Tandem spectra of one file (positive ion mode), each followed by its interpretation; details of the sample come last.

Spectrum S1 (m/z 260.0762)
97.028 | 100 = C5H5O2+; 112.039 | 66 = C5H6NO2+; 122.060 | 29 = C7H8NO+; 143.058 | 50; 152.034 | 18 = C7H6NO3+; 154.050 | 34 = C7H8NO3+; 166.050 | 37 = C8H8NO3+ (loss of C2H6O4); 194.045 | 49 = C9H8NO4+ (loss of CH6O3); 212.055 | 71 = C9H10NO5+ (loss of CH4O2); 260.076 | 50 = C10H14NO7+ precursor
Call: The ion is C10H14NO7+. Estimated probability 0.99. Observed at 97 s.

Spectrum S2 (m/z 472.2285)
81.034 | 19 = C5H5O+; 82.065 | 46 = C5H8N+; 84.081 | 100 = C5H10N+; 245.129 | 15 = C14H17N2O2+; 291.133 | 50 = C15H19N2O4+; 388.187 | 70 = C20H26N3O5+ (loss of CH8O4); 418.197 | 14 = C21H28N3O6+ (loss of 3 H2O); 436.208 | 16 = C21H30N3O7+ (loss of 2 H2O); 454.219 | 14 = C21H32N3O8+ (loss of H2O); 472.229 | 27 = C21H34N3O9+ precursor
Call: Ion C21H34N3O9+, likely [M+H]+ of C21H33N3O9; structure open. Likely class: Carboxylic acids and derivatives. Estimated probability 0.96. Observed at 101 s.
Possible structures for C21H33N3O9 [M+H]+ (probability): NCCCCC(NCC(=O)C(O)C(O)C(O)CO)C(=O)NC(Cc1ccc(O)cc1)C(=O)O (in silico) (0.06); NC(CCCCNCC(=O)C(O)C(O)C(O)CO)C(=O)NC(Cc1ccc(O)cc1)C(=O)O (in silico) (0.05); other (0.89)

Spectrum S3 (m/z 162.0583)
70.065 | 20 = C4H8N+ (loss of C2H4O2S); 73.011 | 49 = C3H5S+ (loss of C3H7NO2); 75.027 | 31 = C3H7S+ (loss of C3H5NO2); 84.044 | 6 = C4H6NO+ (loss of C2H6OS); 90.037 | 47 = C3H8NS+ (loss of C3H4O2); 99.026 | 6 = C5H7S+ (loss of CH5NO2); 102.055 | 20 = C4H8NO2+ (loss of C2H4S); 116.053 | 100 = C5H10NS+ (loss of CH2O2); 144.065 | 5; 162.058 | 19 = C6H12NO2S+ precursor
Call: The ion is C6H12NO2S+. Estimated probability 0.99. Observed at 106 s.
Possible structures for C6H11NO2S [M+H]+ (probability): 2-methyl-1,3-thiazinane-4-carboxylic acid, CC1NC(C(=O)O)CCS1 (0.07); 2-(ethenylamino)-4-sulfanylbutanoic acid, C=CNC(CCS)C(=O)O (0.06); O=C1SCCC1NCCO (in silico) (0.05); other (0.82)

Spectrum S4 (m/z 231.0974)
70.065 | 43 = C4H8N+; 88.039 | 41 = C3H6NO2+; 116.071 | 100 = C5H10NO2+; 125.071 | 15 = C6H9N2O+; 171.076 | 28 = C7H11N2O3+ (loss of C2H4O2); 195.076 | 6 = C9H11N2O3+ (loss of 2 H2O); 196.043 | 10; 196.060 | 69 = C9H10NO4+ (loss of H2O + NH3); 213.087 | 16 = C9H13N2O4+ (loss of H2O); 231.098 | 18 = C9H15N2O5+ precursor
Call: The ion is C9H15N2O5+. Likely class: Carboxylic acids and derivatives. Estimated probability 1.00. Observed at 100 s.

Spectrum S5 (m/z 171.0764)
80.050 | 14 = C5H6N+ (loss of C2H5NO3); 86.060 | 19 = C4H8NO+ (loss of C3H3NO2); 86.096 | 3; 89.071 | 2 = C3H9N2O+ (loss of C4H2O2); 97.076 | 11 = C5H9N2+ (loss of C2H2O3); 114.055 | 4 = C5H8NO2+ (loss of C2H3NO); 115.087 | 2 = C5H11N2O+ (loss of C2O2); 125.071 | 14 = C6H9N2O+ (loss of CH2O2); 143.082 | 13 = C6H11N2O2+ (loss of CO); 171.076 | 100 = C7H11N2O3+ precursor
Call: The ion is C7H11N2O3+. Likely class: Carboxylic acids and derivatives. Possibly formed in the source. Estimated probability 1.00. May be an in-source fragment of S4. Observed at 103 s.

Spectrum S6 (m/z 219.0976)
84.044 | 100 = C4H6NO+; 86.096 | 1; 90.055 | 85 = C3H8NO2+; 102.055 | 3 = C4H8NO2+; 110.060 | 2 = C6H8NO+; 128.071 | 8 = C6H10NO2+ (loss of C2H5NO3); 130.050 | 39 = C5H8NO3+ (loss of C3H7NO2); 156.066 | 51 = C7H10NO3+ (loss of CH5NO2); 202.071 | 26 = C8H12NO5+ (loss of NH3); 219.097 | 13 = C8H15N2O5+ precursor
Call: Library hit: Gamma-Glutamylalanine; C8H14N2O5; [M+H]+; CC(NC(=O)CCC(N)C(=O)O)C(=O)O. A positional isomer or stereoisomer could give the same spectrum. Observed at 103 s.

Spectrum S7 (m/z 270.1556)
86.060 | 4; 98.060 | 3; 120.081 | 2; 141.066 | 9 = C6H9N2O2+; 165.102 | 11 = C9H13N2O+; 183.113 | 7 = C9H15N2O2+ (loss of C2H5N3O); 210.124 | 10 = C10H16N3O2+ (loss of CH4N2O); 211.108 | 100 = C10H15N2O3+ (loss of CH5N3); 253.129 | 3; 270.156 | 77 = C11H20N5O3+ precursor
Call: Ion C11H20N5O3+, likely [M+H]+ of C11H19N5O3; structure open. Likely class: Carboxylic acids and derivatives. Estimated probability 0.96. Observed at 100 s.
Possible structures for C11H19N5O3 [M+H]+ (probability): N=C(N)NCCCC1NC(=O)C2CC(O)CN2C1=O (in silico) (0.20); other (0.80)

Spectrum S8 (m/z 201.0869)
84.081 | 3; 86.060 | 100 = C4H8NO+; 86.096 | 6 = C5H12N+; 114.055 | 6 = C5H8NO2+ (loss of C3H5NO2); 137.071 | 7 = C7H9N2O+ (loss of CH2O2 + H2O); 141.066 | 6 = C6H9N2O2+ (loss of C2H4O2); 155.082 | 42 = C7H11N2O2+ (loss of CH2O2); 173.092 | 14 = C7H13N2O3+ (loss of CO); 183.077 | 9 = C8H11N2O3+ (loss of H2O); 201.087 | 75 = C8H13N2O4+ precursor
Call: Ion C8H13N2O4+, likely [M+H]+ of C8H12N2O4; structure open. Likely class: Carboxylic acids and derivatives. Estimated probability 0.84. Observed at 102 s.
Possible structures (probability): O=C1C(CO)N=C(O)C2CC(O)CN12 as [M+H]+ (0.27); 1-acetyl-3-(hydroxymethyl)-6-methylpiperazine-2,5-dione, CC(=O)N1C(=O)C(CO)NC(=O)C1C as [M+H]+ (0.04); Serinyl-Hydroxyproline, NC(CO)C(=O)N1CC(O)CC1C(=O)O as [M+H-H2O]+ (0.04); Hydroxyprolyl-Serine, O=C(O)C(CO)NC(=O)C1CC(O)CN1 as [M+H-H2O]+ (0.03); other (0.62)

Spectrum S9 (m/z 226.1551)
70.065 | 15 = C4H8N+; 84.081 | 11 = C5H10N+; 112.076 | 4; 125.071 | 48 = C6H9N2O+; 129.102 | 2; 153.066 | 4 = C7H9N2O2+ (loss of C4H11N); 154.074 | 5; 181.134 | 9 = C10H17N2O+ (loss of CH3NO); 209.129 | 100 = C11H17N2O2+ (loss of NH3); 226.155 | 48 = C11H20N3O2+ precursor
Call: Ion C11H20N3O2+, likely [M+H]+ of C11H19N3O2; structure open. Likely class: Carboxylic acids and derivatives. Estimated probability 0.83. Observed at 103 s.
Possible structures for C11H19N3O2 [M+H]+ (probability): NCCCCC1NC(=O)C2CCCN2C1=O (0.30); other (0.70)

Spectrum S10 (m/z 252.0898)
87.026 | 16 = C4H7S+; 88.039 | 21 = C3H6NO2+; 104.053 | 27 = C4H10NS+; 133.032 | 100 = C5H9O2S+; 146.063 | 16 = C6H12NOS+; 150.058 | 72 = C5H12NO2S+; 158.081 | 68 = C7H12NO3+ (loss of C2H6O2S); 192.069 | 17 = C7H14NO3S+ (loss of C2H4O2); 206.085 | 70 = C8H16NO3S+ (loss of CH2O2); 252.089 | 48 = C9H18NO5S+ precursor
Call: Ion C9H18NO5S+, likely [M+H]+ of C9H17NO5S; structure open. Likely class: Carboxylic acids and derivatives. Estimated probability 0.99. Observed at 104 s.
Possible structures for C9H17NO5S [M+H]+ (probability): CSCCC(NC(=O)CC(O)CO)C(=O)O (in silico) (0.12); CSCCC(NCC(O)CC(=O)O)C(=O)O (in silico) (0.03); other (0.85)

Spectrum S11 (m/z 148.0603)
84.044 | 100 = C4H6NO+ (loss of CH2O2 + H2O); 85.028 | 2; 102.055 | 25 = C4H8NO2+ (loss of CH2O2); 130.029 | 2; 130.050 | 18 = C5H8NO3+ (loss of H2O); 148.060 | 4 = C5H10NO4+ precursor
Call: The ion is C5H10NO4+. Likely class: Carboxylic acids and derivatives. Estimated probability 1.00. Observed at 93 s.

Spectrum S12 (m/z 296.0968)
88.039 | 26 = C3H6NO2+; 97.028 | 37 = C5H5O2+; 127.039 | 21 = C6H7O3+; 134.045 | 61 = C4H8NO4+; 143.058 | 23; 146.045 | 26 = C5H8NO4+; 194.045 | 21 = C9H8NO4+; 212.055 | 44 = C9H10NO5+ (loss of CH8O4); 260.076 | 100 = C10H14NO7+ (loss of 2 H2O); 278.087 | 95 = C10H16NO8+ (loss of H2O)
Call: Ion C10H18NO9+, likely [M+H]+ of C10H17NO9; structure open. Likely class: Carboxylic acids and derivatives. Estimated probability 1.00. Observed at 96 s.
Possible structures for C10H17NO9 [M+H]+ (probability): O=C(O)CC(NCC(=O)C(O)C(O)C(O)CO)C(=O)O (0.27); O=C(O)CC(NCC1(O)OC(CO)C(O)C1O)C(=O)O (0.06); other (0.67)

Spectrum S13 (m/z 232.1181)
72.081 | 30 = C4H10N+; 84.081 | 23 = C5H10N+; 87.032 | 14; 131.058 | 22; 150.091 | 12 = C9H12NO+ (loss of CH6O4); 168.102 | 49 = C9H14NO2+ (loss of CH2O2 + H2O); 186.112 | 100 = C9H16NO3+ (loss of CH2O2); 204.123 | 20 = C9H18NO4+ (loss of CO); 214.107 | 57 = C10H16NO4+ (loss of H2O); 232.118 | 34 = C10H18NO5+ precursor
Call: The ion is C10H18NO5+. Estimated probability 0.99. Observed at 99 s.
Possible structures (probability): CC(C)C(NCC(=O)C(O)C(O)CO)C(=O)O as [M+H-H2O]+ (0.08); CC(C)C(C(=O)O)N1CC(O)CC1C(=O)O as [M+H]+ (0.05); other (0.87)

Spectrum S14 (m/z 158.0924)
70.065 | 27 = C4H8N+ (loss of C2H4N2O2); 71.049 | 2; 84.081 | 1; 95.060 | 2; 112.087 | 61 = C5H10N3+ (loss of CH2O2); 113.071 | 2; 115.087 | 3 = C5H11N2O+ (loss of HNCO); 116.071 | 2; 141.066 | 4 = C6H9N2O2+ (loss of NH3); 158.092 | 100 = C6H12N3O2+ precursor
Call: Ion C6H12N3O2+, likely [M+H]+ of C6H11N3O2; structure open. Likely class: Carboxylic acids and derivatives. Estimated probability 0.98. Observed at 102 s.
Possible structures for C6H11N3O2 [M+H]+ (probability): 2-amino-5-(cyanoamino)pentanoic acid, N#CNCCCC(N)C(=O)O (0.30); NC1=NCCCC(C(=O)O)N1 (0.23); 2-amino-2-(propyliminomethylimino)acetic acid, CCCN=CN=C(N)C(=O)O (0.04); other (0.43)

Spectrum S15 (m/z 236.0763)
88.039 | 58 = C3H6NO2+; 103.039 | 29 = C4H7O3+; 116.034 | 82 = C4H6NO3+; 130.050 | 57 = C5H8NO3+; 134.045 | 100 = C4H8NO4+; 140.034 | 25 = C6H6NO3+ (loss of C2H8O4); 176.055 | 77 = C6H10NO5+ (loss of C2H4O2); 190.071 | 39 = C7H12NO5+ (loss of CH2O2); 200.055 | 25 = C8H10NO5+ (loss of 2 H2O); 236.076 | 35 = C8H14NO7+ precursor
Call: Ion C8H14NO7+, likely [M+H]+ of C8H13NO7; structure open. Estimated probability 0.99. Observed at 93 s.
Possible structures for C8H13NO7 [M+H]+ (probability): O=C(O)CC(O)CNC(CC(=O)O)C(=O)O (in silico) (0.07); 2-[(1-carboxy-3-hydroxypropan-2-yl)amino]butanedioic acid, O=C(O)CC(CO)NC(CC(=O)O)C(=O)O (0.06); other (0.87)

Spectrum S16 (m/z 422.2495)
81.034 | 12 = C5H5O+; 82.065 | 39 = C5H8N+; 84.081 | 100 = C5H10N+; 195.149 | 30 = C11H19N2O+; 225.124 | 15 = C11H17N2O3+; 241.155 | 46 = C12H21N2O3+; 338.207 | 71 = C17H28N3O4+ (loss of CH8O4); 368.218 | 12 = C18H30N3O5+ (loss of 3 H2O); 404.239 | 16 = C18H34N3O7+ (loss of H2O); 422.250 | 26 = C18H36N3O8+ precursor
Call: Ion C18H36N3O8+, likely [M+H]+ of C18H35N3O8; structure open. Likely class: Carboxylic acids and derivatives. Estimated probability 0.77. Observed at 95 s.

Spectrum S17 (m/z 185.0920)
70.065 | 95 = C4H8N+; 85.040 | 22 = C3H5N2O+; 86.060 | 21 = C4H8NO+ (loss of C4H5NO2); 114.055 | 10 = C5H8NO2+ (loss of C3H5NO); 115.050 | 24 = C4H7N2O2+ (loss of C4H6O); 139.087 | 15 = C7H11N2O+ (loss of CH2O2); 143.045 | 15 = C5H7N2O3+ (loss of C3H6); 157.097 | 32 = C7H13N2O2+ (loss of CO); 167.082 | 8 = C8H11N2O2+ (loss of H2O); 185.092 | 100 = C8H13N2O3+ precursor
Call: The ion is C8H13N2O3+. Estimated probability 0.99. Observed at 99 s.

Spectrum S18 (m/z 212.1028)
70.065 | 9 = C4H8N+; 96.081 | 5 = C6H10N+; 98.060 | 4 = C5H8NO+; 125.071 | 53 = C6H9N2O+ (loss of C3H5NO2); 138.102 | 3; 153.066 | 12 = C7H9N2O2+ (loss of C2H5NO); 166.098 | 6 = C8H12N3O+ (loss of CH2O2); 184.108 | 29 = C8H14N3O2+ (loss of CO); 195.076 | 77 = C9H11N2O3+ (loss of NH3); 212.103 | 100 = C9H14N3O3+ precursor
Call: The ion is C9H14N3O3+. Likely class: Carboxylic acids and derivatives. Estimated probability 1.00. Observed at 107 s.

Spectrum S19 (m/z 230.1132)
70.065 | 35 = C4H8N+; 86.060 | 2; 98.060 | 3; 139.087 | 2; 149.071 | 18 = C8H9N2O+ (loss of CH7NO3); 166.098 | 11 = C8H12N3O+ (loss of CH2O2 + H2O); 167.082 | 4; 184.108 | 100 = C8H14N3O2+ (loss of CH2O2); 194.081 | 2; 230.113 | 12 = C9H16N3O4+ precursor
Call: Ion C9H16N3O4+, likely [M+H]+ of C9H15N3O4; structure open. Likely class: Carboxylic acids and derivatives. Estimated probability 0.90. Observed at 107 s.

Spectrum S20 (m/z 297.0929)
73.011 | 12; 85.011 | 4; 102.037 | 20 = C4H8NS+; 106.998 | 100 = C3H7S2+; 115.063 | 4; 131.016 | 13 = C5H7O2S+; 148.043 | 34 = C5H10NO2S+; 150.058 | 7 = C5H12NO2S+; 180.015 | 52 = C5H10NO2S2+; 297.093 | 15 = C10H21N2O4S2+ precursor
Call: [M+H]+ of Penicillamine disulfide (C10H20N2O4S2); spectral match. CC(C)(SSC(C)(C)C(N)C(=O)O)C(N)C(=O)O. Observed at 104 s.

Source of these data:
Species: Ampelomyces
MS platform: Q Exactive
Method: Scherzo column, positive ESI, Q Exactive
Extract: methanol-water (1:1)
Material: fungal Filtrate
Title: Tomato Endophyte Positive Mode
Accession: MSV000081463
